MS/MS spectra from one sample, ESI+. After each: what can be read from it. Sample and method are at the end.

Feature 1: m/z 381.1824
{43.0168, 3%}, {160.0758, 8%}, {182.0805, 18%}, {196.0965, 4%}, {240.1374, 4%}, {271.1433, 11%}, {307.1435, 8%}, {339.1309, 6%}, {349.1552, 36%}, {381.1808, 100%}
The ion is C22H25N2O4+. It comes off at 456 s.
Peak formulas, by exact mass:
  m/z 381.1808 C22H25N2O4+ (precursor)
  m/z 349.1552 C21H21N2O3+ (CH4O lost)
  m/z 307.1435 C19H19N2O2+ (C3H6O2 lost)
  m/z 271.1433 C16H19N2O2+
  m/z 240.1374 C16H18NO+
  m/z 196.0965 C10H14NO3+
  m/z 182.0805 C9H12NO3+
  m/z 160.0758 C10H10NO+
  m/z 43.0168 C2H3O+

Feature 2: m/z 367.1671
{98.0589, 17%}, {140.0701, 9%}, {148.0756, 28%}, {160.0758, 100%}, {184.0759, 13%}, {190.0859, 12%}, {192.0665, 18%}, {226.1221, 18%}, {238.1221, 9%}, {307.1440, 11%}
Ion C21H23N2O4+, likely [M+H]+ of C21H22N2O4; structure open. It comes off at 457 s.
Ranked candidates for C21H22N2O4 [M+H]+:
  Speradine a, CC(=O)C1=C(O)C2C3C4C(=O)N(C)c5cccc(c54)CC3C(C)(C)N2C1=O: 0.42
  none of these: 0.58
Peak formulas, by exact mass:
  m/z 307.1440 C19H19N2O2+ (C2H4O2 lost)
  m/z 238.1221 C16H16NO+
  m/z 226.1221 C15H16NO+
  m/z 190.0859 C11H12NO2+
  m/z 184.0759 C12H10NO+
  m/z 160.0758 C10H10NO+
  m/z 148.0756 C9H10NO+
  m/z 140.0701 C7H10NO2+
  m/z 98.0589 C5H8NO+

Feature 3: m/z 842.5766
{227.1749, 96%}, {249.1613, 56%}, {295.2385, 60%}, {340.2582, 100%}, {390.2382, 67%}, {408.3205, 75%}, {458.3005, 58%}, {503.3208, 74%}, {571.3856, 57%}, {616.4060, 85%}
Ion C45H76N7O8+, likely [M+H]+ of C45H75N7O8; structure open. It comes off at 457 s.
Peak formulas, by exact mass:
  m/z 616.4060 C33H54N5O6+
  m/z 571.3856 C32H51N4O5+
  m/z 503.3208 C27H43N4O5+
  m/z 408.3205 C23H42N3O3+
  m/z 340.2582 C18H34N3O3+
  m/z 295.2385 C17H31N2O2+
  m/z 227.1749 C12H23N2O2+

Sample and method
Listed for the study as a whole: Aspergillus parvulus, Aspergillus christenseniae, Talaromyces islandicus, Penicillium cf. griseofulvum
Acquired on: 6545 Q-TOF LC/MS
Project: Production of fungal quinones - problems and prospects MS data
